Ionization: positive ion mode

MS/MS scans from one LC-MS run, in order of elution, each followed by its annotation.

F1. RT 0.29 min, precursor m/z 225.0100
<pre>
- (119.001,47) = C4H4KN2+
- (137.012,264) = C4H6KN2O+ loss of C3H4OS
- (138.013,32)
- (146.996,184) = C5H4KN2O+ loss of C2H6OS
- (155.022,49) = C4H8KN2O2+ loss of C3H2S
- (165.007,1000) = C5H6KN2O2+ loss of C2H4S
- (166.007,129)
- (167.004,85) = C5H8KN2S+ loss of C2H2O2
- (183.017,76)
- (225.010,57) = C7H10KN2O2S+ (precursor)
</pre>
Best ion formula, uncertain: C7H10KN2O2S+. (p = 0.85)

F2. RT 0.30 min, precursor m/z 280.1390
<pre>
- (72.081,236) = C4H10N+
- (118.086,227) = C5H12NO2+
- (130.087,156) = C6H12NO2+
- (196.097,116) = C10H14NO3+ loss of CH8O4
- (198.113,109) = C10H16NO3+ loss of CH6O4
- (216.123,526) = C10H18NO4+ loss of CH2O2 + H2O
- (234.134,134) = C10H20NO5+ loss of CH2O2
- (244.118,511) = C11H18NO5+ loss of 2 H2O
- (262.128,1000) = C11H20NO6+ loss of H2O
- (263.132,141)
</pre>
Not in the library, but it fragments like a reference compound (CC(C)(C)C(N)C(=O)OCC(=O)C(O)C(O)C(O)CO) offset by -14.0157 = -CH2. That gives C11H21NO7 ([M+H]+). The scaffold is a hypothesis.

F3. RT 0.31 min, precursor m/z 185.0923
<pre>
- (70.065,92) = C4H8N+
- (84.044,70) = C4H6NO+
- (116.071,578) = C5H10NO2+ loss of C3H3NO
- (123.055,165) = C6H7N2O+ loss of C2H6O2
- (128.071,180) = C6H10NO2+ loss of C2H3NO
- (130.050,32)
- (141.066,1000) = C6H9N2O2+ loss of C2H4O
- (142.050,35)
- (142.069,68)
- (185.092,656) = C8H13N2O3+ (precursor)
</pre>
The ion is C8H13N2O3+. (p = 0.99)

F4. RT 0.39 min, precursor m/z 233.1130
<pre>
- (72.081,512) = C4H10N+
- (86.097,1000) = C5H12N+
- (88.039,297) = C3H6NO2+
- (118.086,462) = C5H12NO2+
- (127.087,200) = C6H11N2O+
- (152.071,250) = C8H10NO2+ loss of CH7NO3
- (187.108,357) = C8H15N2O3+ loss of CH2O2
- (193.930,262)
- (198.076,190) = C9H12NO4+ loss of H2O + NH3
- (211.941,138)
</pre>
C9H17N2O5+; most likely C9H16N2O5 as [M+H]+. No structure assigned. (p = 0.95).
Structure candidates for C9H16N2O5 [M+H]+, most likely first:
Aspartyl-Valine, CC(C)C(NC(=O)C(N)CC(=O)O)C(=O)O 18%
not listed 82%

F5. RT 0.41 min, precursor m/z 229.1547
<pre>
- (70.065,98) = C4H8N+
- (72.081,94) = C4H10N+
- (83.060,60) = C4H7N2+
- (84.044,58) = C4H6NO+
- (86.096,65) = C5H12N+
- (116.071,49) = C5H10NO2+
- (118.086,54) = C5H12NO2+
- (142.087,117) = C7H12NO2+ loss of C4H9NO
- (183.113,82) = C9H15N2O2+ loss of C2H6O
- (229.155,1000) = C11H21N2O3+ (precursor)
</pre>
C11H21N2O3+; most likely C11H20N2O3 as [M+H]+. No structure assigned. (p = 0.79)

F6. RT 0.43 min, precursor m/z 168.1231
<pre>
- (69.045,328)
- (89.060,1000) = C4H9O2+ loss of C2H9NO2
- (95.060,61)
- (109.065,88)
- (111.044,54)
- (133.086,104) = C6H13O3+ loss of H2O + NH3
- (144.998,67)
- (151.087,131)
- (151.097,448) = C6H15O4+ loss of NH3
- (151.123,132)
</pre>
C6H18NO4+; most likely C6H14O4 as [M+NH4]+. No structure assigned. (p = 0.99).
Structure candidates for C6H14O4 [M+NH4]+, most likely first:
Triethylene glycol, OCCOCCOCCO 32%
not listed 68%

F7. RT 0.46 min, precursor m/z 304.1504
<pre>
- (72.081,265) = C4H10N+
- (75.056,159) = C2H7N2O+
- (86.097,396) = C5H12N+
- (118.086,202) = C5H12NO2+
- (141.066,112) = C6H9N2O2+
- (143.118,1000) = C7H15N2O+
- (144.121,87)
- (159.076,250) = C6H11N2O3+
- (171.113,175) = C8H15N2O2+
- (187.072,127) = C7H11N2O4+
</pre>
C12H22N3O6+; most likely C12H21N3O6 as [M+H]+. No structure assigned. (p = 0.98).
Structure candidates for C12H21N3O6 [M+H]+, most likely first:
Gly-Ile-Asp, CCC(C)C(NC(=O)CN)C(=O)NC(CC(=O)O)C(=O)O 9%
Gly-Leu-Asp, CC(C)CC(NC(=O)CN)C(=O)NC(CC(=O)O)C(=O)O 4%
not listed 87%

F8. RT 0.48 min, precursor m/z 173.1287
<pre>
- (72.081,187) = C4H10N+
- (83.049,155) = C5H7O+ loss of C3H10N2O
- (86.096,80) = C5H12N+ loss of C3H5NO2
- (111.081,79)
- (114.092,1000) = C6H12NO+ loss of C2H5NO
- (115.075,85) = C6H11O2+ loss of C2H6N2
- (128.107,153) = C7H14NO+ loss of CH3NO
- (131.118,582) = C6H15N2O+ loss of C2H2O
- (139.076,105)
- (173.129,133) = C8H17N2O2+ (precursor)
</pre>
Level 3: C8H16N2O2 | [M+H]+ | N-(4-acetamidobutyl)acetamide or isomer | CC(=O)NCCCCNC(C)=O

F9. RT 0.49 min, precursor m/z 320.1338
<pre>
- (85.028,222) = C4H5O2+
- (86.097,224)
- (109.029,462) = C6H5O2+
- (127.050,83)
- (128.053,90)
- (141.055,1000) = C7H9O3+
- (145.050,71) = C6H9O4+
- (173.129,531)
- (201.124,110)
- (267.134,89)
</pre>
The ion is C13H22NO8+. (p = 1.00)

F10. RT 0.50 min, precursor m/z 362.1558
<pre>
- (72.081,244) = C4H10N+
- (84.045,224) = C4H6NO+
- (86.096,1000) = C5H12N+
- (102.055,230) = C4H8NO2+
- (120.066,565) = C4H10NO3+
- (166.086,238) = C9H12NO2+
- (187.144,426) = C9H19N2O2+
- (197.129,257) = C10H17N2O2+
- (201.124,964) = C9H17N2O3+
- (215.139,496) = C10H19N2O3+
</pre>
C14H24N3O8+; most likely C14H23N3O8 as [M+H]+. No structure assigned. (p = 0.99)

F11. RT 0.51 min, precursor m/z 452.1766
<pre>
- (85.028,349) = C4H5O2+
- (87.044,213) = C4H7O2+
- (97.028,308) = C5H5O2+
- (109.029,253) = C6H5O2+
- (115.039,524) = C5H7O3+
- (120.081,1000)
- (127.039,246) = C6H7O3+
- (133.050,291) = C5H9O4+
- (141.055,551) = C7H9O3+
- (166.086,957) = C9H12NO2+
</pre>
The ion is C18H30NO12+. (p = 1.00)

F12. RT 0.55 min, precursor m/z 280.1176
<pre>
- (91.054,138) = C7H7+
- (120.081,1000) = C8H10N+
- (130.065,142) = C9H8N+
- (131.058,208)
- (132.081,218) = C9H10N+
- (215.139,141)
- (216.102,127) = C13H14NO2+ loss of CH2O2 + H2O
- (234.112,777) = C13H16NO3+ loss of CH2O2
- (262.107,483) = C14H16NO4+ loss of H2O
- (280.118,417) = C14H18NO5+ (precursor)
</pre>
The ion is C14H18NO5+. (p = 0.99)

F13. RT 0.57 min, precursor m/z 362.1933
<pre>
- (74.060,192) = C3H8NO+
- (86.097,1000) = C5H12N+
- (102.055,244) = C4H8NO2+
- (120.066,662) = C4H10NO3+
- (187.144,320) = C9H19N2O2+
- (197.129,374) = C10H17N2O2+
- (201.124,177) = C9H17N2O3+
- (215.139,674) = C10H19N2O3+
- (243.135,161) = C11H19N2O4+
- (326.171,169) = C15H24N3O5+ loss of 2 H2O
</pre>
C15H28N3O7+; most likely C15H27N3O7 as [M+H]+. No structure assigned. (p = 0.96).
Structure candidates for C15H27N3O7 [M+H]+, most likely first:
Leu-Thr-Glu, CC(C)CC(N)C(=O)NC(C(=O)NC(CCC(=O)O)C(=O)O)C(C)O 12%
Ile-Thr-Glu, CCC(C)C(N)C(=O)NC(C(=O)NC(CCC(=O)O)C(=O)O)C(C)O 9%
not listed 79%

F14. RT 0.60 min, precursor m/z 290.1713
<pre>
- (86.096,934) = C5H12N+
- (87.056,138) = C3H7N2O+
- (120.066,288) = C4H10NO3+
- (143.118,1000) = C7H15N2O+
- (171.113,189) = C8H15N2O2+
- (173.129,979) = C8H17N2O2+
- (201.124,172) = C9H17N2O3+ loss of C3H7NO2
- (250.880,230)
- (268.891,512)
- (272.161,182) = C12H22N3O4+ loss of H2O
</pre>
C12H24N3O5+; most likely C12H23N3O5 as [M+H]+. No structure assigned. Likely class: Carboxylic acids and derivatives. (p = 0.95).
Structure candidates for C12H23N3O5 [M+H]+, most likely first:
Leu-Ser-Ala, CC(C)CC(N)C(=O)NC(CO)C(=O)NC(C)C(=O)O 8%
Ser-Leu-Ala, CC(C)CC(NC(=O)C(N)CO)C(=O)NC(C)C(=O)O 7%
Gly-Leu-Thr, CC(C)CC(NC(=O)CN)C(=O)NC(C(=O)O)C(C)O 6%
not listed 79%

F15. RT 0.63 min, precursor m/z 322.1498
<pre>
- (86.096,462) = C5H12N+
- (143.118,178)
- (189.124,178)
- (240.123,262) = C12H18NO4+ loss of CH6O4
- (258.134,1000) = C12H20NO5+ loss of CH2O2 + H2O
- (259.137,152)
- (276.144,433) = C12H22NO6+ loss of CH2O2
- (286.128,750) = C13H20NO6+ loss of 2 H2O
- (304.139,812) = C13H22NO7+ loss of H2O
- (322.149,187) = C13H24NO8+ (precursor)
</pre>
C13H24NO8+; most likely C13H23NO8 as [M+H]+. No structure assigned. (p = 0.96)

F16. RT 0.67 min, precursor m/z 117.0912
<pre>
- (55.055,30)
- (57.034,14)
- (58.066,130)
- (59.050,1000) = C3H7O+ loss of C3H6O
- (59.073,154)
- (60.053,37)
- (70.065,33)
- (72.081,351)
- (98.096,14)
- (100.112,71)
</pre>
The ion is C6H13O2+. (p = 1.00)

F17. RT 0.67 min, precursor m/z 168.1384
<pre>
- (70.065,111) = C4H8N+ loss of C6H10O
- (81.070,80) = C6H9+ loss of C4H9NO
- (107.086,82) = C8H11+ loss of C2H7NO
- (109.065,203) = C7H9O+ loss of C3H9N
- (110.097,132) = C7H12N+ loss of C3H6O
- (111.044,105)
- (111.081,238) = C7H11O+ loss of C3H7N
- (123.081,114) = C8H11O+ loss of C2H7N
- (124.076,118) = C7H10NO+ loss of C3H8
- (168.138,1000) = C10H18NO+ (precursor)
</pre>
The ion is C10H18NO+. (p = 0.99)

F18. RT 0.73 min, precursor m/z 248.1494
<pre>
- (85.065,545) = C5H9O+
- (86.097,633)
- (88.039,409)
- (109.065,576) = C7H9O+
- (116.071,397)
- (132.102,507)
- (155.107,848) = C9H15O2+ loss of C2H7NO3
- (167.107,791) = C10H15O2+ loss of CH7NO3
- (185.118,1000) = C10H17O3+ loss of CH5NO2
- (201.124,370)
</pre>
The ion is C11H22NO5+. (p = 0.99)

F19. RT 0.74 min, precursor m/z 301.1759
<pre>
- (72.081,277) = C4H10N+
- (86.096,1000) = C5H12N+
- (102.091,114) = C5H12NO+
- (185.165,523) = C10H21N2O+
- (189.124,106) = C8H17N2O3+
- (213.160,219) = C11H21N2O2+ loss of C3H4O3
- (223.108,65) = C11H15N2O3+ loss of C3H10O2
- (223.144,76) = C12H19N2O2+ loss of C2H6O3
- (265.154,83) = C14H21N2O3+ loss of 2 H2O
- (301.176,983) = C14H25N2O5+ (precursor)
</pre>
The ion is C14H25N2O5+. (p = 0.98)

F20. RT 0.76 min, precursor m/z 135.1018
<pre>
- (55.935,24)
- (59.050,1000) = C3H7O+ loss of C3H8O2
- (60.053,42)
- (73.065,37)
- (74.024,143)
- (88.039,93)
- (91.054,167)
- (107.086,26)
- (118.065,29)
- (119.050,22)
</pre>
C6H15O3+; most likely C6H14O3 as [M+H]+. No structure assigned. Likely class: Organooxygen compounds. (p = 0.96)

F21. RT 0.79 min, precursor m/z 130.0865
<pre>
- (70.065,503) = C4H8N+ loss of C2H4O2
- (84.044,1000) = C4H6NO+ loss of C2H6O
- (84.081,215) = C5H10N+ loss of CH2O2
- (85.065,351) = C5H9O+ loss of CH3NO
- (86.097,352) = C5H12N+ loss of CO2
- (87.004,195)
- (97.008,138)
- (98.060,183) = C5H8NO+ loss of CH4O
- (113.964,227)
- (130.087,195) = C6H12NO2+ (precursor)
</pre>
The ion is C6H12NO2+. Possibly formed in the source. (p = 0.93)

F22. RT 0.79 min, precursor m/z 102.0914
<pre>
- (56.965,82)
- (57.070,333) = C4H9+ loss of CH3NO
- (60.045,151) = C2H6NO+ loss of C3H6
- (79.018,74)
- (84.081,84) = C5H10N+ loss of H2O
- (84.960,36)
- (85.028,48)
- (85.065,60) = C5H9O+ loss of NH3
- (97.008,47)
- (102.091,1000) = C5H12NO+ (precursor)
</pre>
The ion is C5H12NO+. (p = 1.00)

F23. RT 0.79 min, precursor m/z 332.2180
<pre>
- (72.081,342) = C4H10N+
- (84.081,78) = C5H10N+
- (86.097,527) = C5H12N+
- (137.024,228) = C7H5O3+
- (149.060,195) = C9H9O2+
- (155.034,1000) = C7H7O4+
- (185.165,404) = C10H21N2O+
- (186.124,192) = C8H16N3O2+
- (213.160,156) = C11H21N2O2+
- (268.891,77)
</pre>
C15H30N3O5+; most likely C15H29N3O5 as [M+H]+. No structure assigned. (p = 0.97).
Structure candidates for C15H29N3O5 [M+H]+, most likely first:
Val-Ile-Thr, CCC(C)C(NC(=O)C(N)C(C)C)C(=O)NC(C(=O)O)C(C)O 5%
Val-Leu-Thr, CC(C)CC(NC(=O)C(N)C(C)C)C(=O)NC(C(=O)O)C(C)O 5%
not listed 90%

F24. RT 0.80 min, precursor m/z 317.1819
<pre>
- (72.081,153) = C4H10N+
- (86.096,299) = C5H12N+
- (132.102,165) = C6H14NO2+
- (141.066,205) = C6H9N2O2+
- (158.092,142) = C6H12N3O2+
- (159.076,206) = C6H11N2O3+
- (173.129,1000) = C8H17N2O2+
- (186.087,102) = C7H12N3O3+
- (187.071,116) = C7H11N2O4+
- (201.124,266) = C9H17N2O3+
</pre>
C13H25N4O5+; most likely C13H24N4O5 as [M+H]+. No structure assigned. (p = 0.96).
Structure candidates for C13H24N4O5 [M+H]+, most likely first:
Gln-Gly-Leu, CC(C)CC(NC(=O)CNC(=O)C(N)CCC(N)=O)C(=O)O 5%
Gln-Gly-Ile, CCC(C)C(NC(=O)CNC(=O)C(N)CCC(N)=O)C(=O)O 5%
not listed 90%

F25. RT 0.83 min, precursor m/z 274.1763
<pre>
- (72.081,505) = C4H10N+
- (84.081,60) = C5H10N+
- (86.097,99) = C5H12N+
- (115.087,97) = C5H11N2O+
- (118.086,146) = C5H12NO2+
- (129.102,1000) = C6H13N2O+
- (130.106,67)
- (130.123,102) = C7H16NO+
- (132.102,49) = C6H14NO2+
- (157.097,229) = C7H13N2O2+
</pre>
C12H24N3O4+; most likely C12H23N3O4 as [M+H]+. No structure assigned. (p = 0.97).
Structure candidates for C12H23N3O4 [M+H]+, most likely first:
Gly-Val-Val, CC(C)C(NC(=O)C(NC(=O)CN)C(C)C)C(=O)O 45%
Val-Gly-Val, CC(C)C(N)C(=O)NCC(=O)NC(C(=O)O)C(C)C 5%
not listed 50%

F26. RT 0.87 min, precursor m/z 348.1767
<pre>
- (72.081,202) = C4H10N+
- (74.060,229) = C3H8NO+
- (86.096,602) = C5H12N+
- (126.055,268) = C6H8NO2+
- (132.102,428) = C6H14NO2+
- (154.050,208) = C7H8NO3+
- (171.077,374) = C7H11N2O3+
- (189.087,1000) = C7H13N2O4+
- (217.082,758) = C8H13N2O5+
- (268.890,265)
</pre>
C14H26N3O7+; most likely C14H25N3O7 as [M+H]+. No structure assigned. (p = 0.95)

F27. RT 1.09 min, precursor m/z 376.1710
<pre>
- (84.044,287) = C4H6NO+
- (86.096,540) = C5H12N+
- (88.039,210) = C3H6NO2+
- (102.055,276) = C4H8NO2+
- (132.102,426) = C6H14NO2+
- (155.071,152) = C8H11O3+
- (181.061,459) = C8H9N2O3+
- (199.061,270) = C9H11O5+
- (217.082,1000) = C8H13N2O5+
- (245.077,503) = C9H13N2O6+
</pre>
C15H26N3O8+; most likely C15H25N3O8 as [M+H]+. No structure assigned. Likely class: Polypeptides. (p = 0.95).
Structure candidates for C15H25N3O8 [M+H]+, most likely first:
Asp-Glu-Leu, CC(C)CC(NC(=O)C(CCC(=O)O)NC(=O)C(N)CC(=O)O)C(=O)O 10%
Asp-Glu-Ile, CCC(C)C(NC(=O)C(CCC(=O)O)NC(=O)C(N)CC(=O)O)C(=O)O 7%
Glu-Asp-Ile, CCC(C)C(NC(=O)C(CC(=O)O)NC(=O)C(N)CCC(=O)O)C(=O)O 4%
not listed 79%

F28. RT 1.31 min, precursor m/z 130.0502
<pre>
- (71.049,270) = C4H7O+ loss of CHNO2
- (72.937,149)
- (74.024,83) = C2H4NO2+ loss of C3H4O
- (84.044,1000) = C4H6NO+ loss of CH2O2
- (84.081,179)
- (86.096,243)
- (87.004,157)
- (97.008,141)
- (113.964,220)
- (130.050,166) = C5H8NO3+ (precursor)
</pre>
The ion is C5H8NO3+. (p = 0.98).
Structure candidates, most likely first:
4-hydroxy-2,3-dihydro-1H-pyrrole-2-carboxylic acid, O=C(O)C1CC(O)=CN1 as [M+H]+ 8%
Pyroglutamic acid, O=C1CCC(C(=O)O)N1 as [M+H]+ 5%
glutamic acid, NC(CCC(=O)O)C(=O)O as [M+H-H2O]+ 3%
not listed 84%

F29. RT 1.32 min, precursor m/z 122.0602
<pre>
- (67.055,50) = C5H7+ loss of C2HNO
- (79.018,59) = C5H3O+ loss of C2H5N
- (79.054,202) = C6H7+ loss of HNCO
- (94.065,746) = C6H8N+ loss of CO
- (95.049,98) = C6H7O+ loss of HCN
- (95.069,55)
- (95.086,70)
- (105.034,257) = C7H5O+ loss of NH3
- (105.070,34)
- (122.060,1000) = C7H8NO+ (precursor)
</pre>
The ion is C7H8NO+. (p = 1.00).
Structure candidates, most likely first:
Benzamide, NC(=O)c1ccccc1 as [M+H]+ 15%
Gabaculine, NC1C=CC=C(C(=O)O)C1 as [M+H-H2O]+ 7%
NC=C1C=CC=CC1=O as [M+H]+ 3%
6-aminocyclohexa-1,3-diene-1-carboxylic acid, NC1CC=CC=C1C(=O)O as [M+H-H2O]+ 3%
not listed 72%

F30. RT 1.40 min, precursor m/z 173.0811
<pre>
- (81.070,407) = C6H9+ loss of C2H4O4
- (95.049,155) = C6H7O+ loss of C2H6O3
- (97.065,644) = C6H9O+ loss of C2H4O3
- (109.065,701) = C7H9O+ loss of CH2O2 + H2O
- (111.044,239) = C6H7O2+ loss of C2H6O2
- (127.076,245) = C7H11O2+ loss of CH2O2
- (137.060,1000) = C8H9O2+ loss of 2 H2O
- (155.070,214) = C8H11O3+ loss of H2O
- (155.107,131)
- (173.081,135) = C8H13O4+ (precursor)
</pre>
The ion is C8H13O4+. (p = 1.00)

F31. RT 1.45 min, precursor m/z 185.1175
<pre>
- (81.070,185) = C6H9+
- (85.065,1000) = C5H9O+
- (107.086,635) = C8H11+ loss of C2H6O3
- (109.065,605) = C7H9O+ loss of C3H8O2
- (117.980,186)
- (121.101,217) = C9H13+ loss of CH2O2 + H2O
- (125.096,545) = C8H13O+ loss of C2H4O2
- (131.086,193) = C10H11+ loss of 3 H2O
- (149.096,291) = C10H13O+ loss of 2 H2O
- (167.107,586) = C10H15O2+ loss of H2O
</pre>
C10H17O3+; most likely C10H16O3 as [M+H]+. No structure assigned. (p = 0.89)

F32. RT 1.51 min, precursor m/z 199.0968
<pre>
- (93.070,214) = C7H9+
- (95.049,152) = C6H7O+
- (121.065,219) = C8H9O+ loss of C2H6O3
- (128.951,444)
- (131.974,153)
- (135.946,135)
- (146.962,154)
- (158.961,218)
- (181.086,1000) = C10H13O3+ loss of H2O
- (199.098,223) = C10H15O4+ (precursor)
</pre>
C10H15O4+; most likely C10H14O4 as [M+H]+. No structure assigned. (p = 0.92)

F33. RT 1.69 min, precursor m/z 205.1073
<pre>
- (81.070,143) = C6H9+
- (95.086,201) = C7H11+
- (105.070,75) = C8H9+
- (109.065,138) = C7H9O+ loss of C2H8O4
- (123.081,1000) = C8H11O+ loss of CH6O4
- (124.084,110)
- (141.091,183) = C8H13O2+ loss of CH2O2 + H2O
- (151.076,544) = C9H11O2+ loss of 3 H2O
- (169.086,338) = C9H13O3+ loss of 2 H2O
- (187.097,192) = C9H15O4+ loss of H2O
</pre>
C9H17O5+; most likely C9H16O5 as [M+H]+. No structure assigned. (p = 0.96)

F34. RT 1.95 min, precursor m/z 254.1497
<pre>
- (83.060,53) = C4H7N2+
- (86.096,30) = C5H12N+
- (87.044,30) = C4H7O2+
- (162.055,21) = C9H8NO2+ loss of C3H12N2O
- (167.086,61)
- (208.061,18)
- (208.145,431) = C11H18N3O+ loss of CH2O2
- (209.148,53)
- (230.947,17)
- (254.150,1000) = C12H20N3O3+ (precursor)
</pre>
Best ion formula, uncertain: C12H20N3O3+. Another ion of the same compound would help confirm this. (p = 0.60)

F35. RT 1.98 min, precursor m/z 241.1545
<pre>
- (70.065,28)
- (99.044,38)
- (109.065,35)
- (177.139,482) = C11H17N2+ loss of CH2O2 + H2O
- (178.142,52)
- (205.134,139) = C12H17N2O+ loss of 2 H2O
- (206.138,25)
- (223.144,1000) = C12H19N2O2+ loss of H2O
- (224.148,118)
- (241.154,233) = C12H21N2O3+ (precursor)
</pre>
The ion is C12H21N2O3+. (p = 0.99)

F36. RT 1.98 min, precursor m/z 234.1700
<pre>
- (104.071,371)
- (109.101,320) = C8H13+
- (113.964,249)
- (119.086,145) = C9H11+
- (137.096,304) = C9H13O+ loss of C2H11NO3
- (155.107,933) = C9H15O2+ loss of C2H9NO2
- (173.117,1000) = C9H17O3+ loss of C2H7NO
- (187.133,806) = C10H19O3+ loss of CH5NO
- (193.930,430)
- (211.941,202)
</pre>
The ion is C11H24NO4+. (p = 0.97)

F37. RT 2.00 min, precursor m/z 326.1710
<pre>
- (70.065,50) = C4H8N+
- (86.097,119) = C5H12N+
- (110.071,117) = C5H8N3+
- (116.071,99) = C5H10NO2+
- (185.165,57) = C10H21N2O+
- (262.155,86) = C14H20N3O2+ loss of CH2O2 + H2O
- (265.154,59) = C14H21N2O3+ loss of CH3NO2
- (280.166,1000) = C14H22N3O3+ loss of CH2O2
- (281.169,159)
- (326.171,682) = C15H24N3O5+ (precursor)
</pre>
C15H24N3O5+; most likely C15H23N3O5 as [M+H]+. No structure assigned. (p = 0.79).
Structure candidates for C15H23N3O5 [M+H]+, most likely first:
O=C(O)CCCCCCCC(=O)NC(Cc1cnc[nH]1)C(=O)O (in silico) 20%
not listed 80%

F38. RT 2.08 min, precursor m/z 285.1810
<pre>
- (70.065,33) = C4H8N+
- (86.096,60) = C5H12N+
- (116.071,250) = C5H10NO2+
- (143.118,79) = C7H15N2O+
- (177.139,32) = C11H17N2+
- (219.149,56) = C13H19N2O+ loss of CH6O3
- (237.160,63) = C13H21N2O2+ loss of CH4O2
- (249.160,195) = C14H21N2O2+ loss of 2 H2O
- (267.170,133) = C14H23N2O3+ loss of H2O
- (285.181,1000) = C14H25N2O4+ (precursor)
</pre>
Best ion formula, uncertain: C14H25N2O4+. (p = 0.82)
